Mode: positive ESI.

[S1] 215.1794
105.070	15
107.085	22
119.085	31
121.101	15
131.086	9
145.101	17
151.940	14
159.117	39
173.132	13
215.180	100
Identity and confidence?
Ion formula C16H23+; adduct and structure open. Confidence 1.00. Elutes at 5.6 min.

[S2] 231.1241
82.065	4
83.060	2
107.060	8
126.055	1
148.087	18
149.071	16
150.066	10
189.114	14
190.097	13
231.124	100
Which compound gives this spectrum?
Ion formula C12H15N4O+; adduct and structure open. Confidence 1.00. Elutes at 5.7 min.

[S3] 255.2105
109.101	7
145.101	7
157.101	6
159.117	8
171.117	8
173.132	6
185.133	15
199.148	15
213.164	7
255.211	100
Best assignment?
Ion formula C19H27+; adduct and structure open. Confidence 0.99. Elutes at 5.2 min.

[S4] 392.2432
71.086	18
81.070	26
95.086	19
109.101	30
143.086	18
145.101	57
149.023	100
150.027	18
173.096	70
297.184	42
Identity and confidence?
Ion C22H34NO5+, likely [M+NH4]+ of C22H30O5; structure open. Confidence 0.95. Elutes at 5.3 min.

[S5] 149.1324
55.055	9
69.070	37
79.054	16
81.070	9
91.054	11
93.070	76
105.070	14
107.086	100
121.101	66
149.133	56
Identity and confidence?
Ion formula C11H17+; adduct and structure open. Confidence 1.00. Elutes at 5.6 min.

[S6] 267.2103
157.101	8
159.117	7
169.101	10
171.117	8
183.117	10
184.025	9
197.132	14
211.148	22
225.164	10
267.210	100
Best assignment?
Ion formula C20H27+; adduct and structure open. Confidence 1.00. Elutes at 5.6 min.

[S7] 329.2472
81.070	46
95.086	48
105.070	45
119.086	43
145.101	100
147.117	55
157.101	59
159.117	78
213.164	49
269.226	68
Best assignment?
Ion formula C22H33O2+; adduct and structure open. Confidence 1.00. Elutes at 5.3 min.

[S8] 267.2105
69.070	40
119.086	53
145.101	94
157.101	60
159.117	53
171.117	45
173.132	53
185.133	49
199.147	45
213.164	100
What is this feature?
Ion formula C20H27+; adduct and structure open. Confidence 1.00. Elutes at 5.5 min.

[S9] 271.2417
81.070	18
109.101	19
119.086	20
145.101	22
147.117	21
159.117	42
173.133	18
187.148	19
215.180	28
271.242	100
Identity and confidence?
Ion formula C20H31+; adduct and structure open. Confidence 1.00. Elutes at 5.5 min.

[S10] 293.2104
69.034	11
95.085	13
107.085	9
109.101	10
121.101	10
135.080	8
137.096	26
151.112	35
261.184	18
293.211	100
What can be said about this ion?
Ion formula C18H29O3+; adduct and structure open. Confidence 1.00. Elutes at 5.2 min.

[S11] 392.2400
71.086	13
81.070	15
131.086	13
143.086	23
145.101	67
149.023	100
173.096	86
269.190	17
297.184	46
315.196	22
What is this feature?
Ion C22H34NO5+, likely [M+NH4]+ of C22H30O5; structure open. Confidence 0.95. Elutes at 5.6 min.

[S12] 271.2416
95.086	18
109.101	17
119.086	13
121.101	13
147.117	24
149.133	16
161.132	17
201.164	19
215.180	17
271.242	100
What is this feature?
Ion formula C20H31+; adduct and structure open. Confidence 1.00. Elutes at 5.7 min.

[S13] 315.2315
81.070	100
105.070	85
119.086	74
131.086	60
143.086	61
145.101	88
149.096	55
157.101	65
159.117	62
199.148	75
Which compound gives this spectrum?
Ion formula C21H31O2+; adduct and structure open. Confidence 1.00. Elutes at 5.3 min.

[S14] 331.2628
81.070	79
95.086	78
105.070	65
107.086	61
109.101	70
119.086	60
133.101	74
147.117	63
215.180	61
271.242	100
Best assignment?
Ion formula C22H35O2+; adduct and structure open. Confidence 1.00. Elutes at 5.5 min.

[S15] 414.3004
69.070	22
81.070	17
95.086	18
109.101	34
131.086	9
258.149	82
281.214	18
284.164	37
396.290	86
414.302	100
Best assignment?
Ion formula C26H40NO3+; adduct and structure open. Confidence 0.98. Elutes at 5.7 min.

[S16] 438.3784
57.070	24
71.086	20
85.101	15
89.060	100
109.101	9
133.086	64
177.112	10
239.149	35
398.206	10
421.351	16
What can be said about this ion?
Ion C23H52NO6+, likely [M+NH4]+ of C23H48O6; structure open. Class: Organooxygen compounds. Confidence 0.91. Elutes at 5.2 min.
Chance of each structure for C23H48O6 [M+NH4]+: 2-[2-[2-[2-(2-tridecoxyethoxy)ethoxy]ethoxy]ethoxy]ethanol, CCCCCCCCCCCCCOCCOCCOCCOCCOCCO, p=0.28; something else, p=0.72

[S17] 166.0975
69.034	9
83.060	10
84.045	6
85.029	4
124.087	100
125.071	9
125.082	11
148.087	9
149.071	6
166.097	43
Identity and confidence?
Ion C8H12N3O+, likely [M+H]+ of C8H11N3O; structure open. Confidence 0.87. Elutes at 5.7 min.
Chance of each structure for C8H11N3O [M+H]+: N-(2,5-dimethylpyrimidin-4-yl)acetamide, CC(=O)Nc1nc(C)ncc1C (in silico), p=0.09; CC(=O)Nc1cnc(C)nc1C (in silico), p=0.04; CC(=O)Nc1nc(C)cnc1C (in silico), p=0.04; something else, p=0.83

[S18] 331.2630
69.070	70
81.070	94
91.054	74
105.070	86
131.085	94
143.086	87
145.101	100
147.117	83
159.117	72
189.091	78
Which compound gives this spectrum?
Ion formula C22H35O2+; adduct and structure open. Confidence 0.99. Elutes at 5.2 min.

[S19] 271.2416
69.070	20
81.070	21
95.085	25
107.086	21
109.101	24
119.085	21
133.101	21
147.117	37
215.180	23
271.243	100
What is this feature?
Ion formula C20H31+; adduct and structure open. Confidence 1.00. Elutes at 5.9 min.

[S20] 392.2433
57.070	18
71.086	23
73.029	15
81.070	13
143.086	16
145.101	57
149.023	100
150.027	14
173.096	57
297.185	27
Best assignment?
Ion C22H34NO5+, likely [M+NH4]+ of C22H30O5; structure open. Confidence 0.95. Elutes at 5.8 min.

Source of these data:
Source given for the study: environmental samples
Instrument: Q Exactive
Preparation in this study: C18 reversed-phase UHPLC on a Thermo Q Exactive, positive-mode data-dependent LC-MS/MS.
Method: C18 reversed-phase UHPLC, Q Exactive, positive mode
Title: EMP 500 Metabolomics
Tags: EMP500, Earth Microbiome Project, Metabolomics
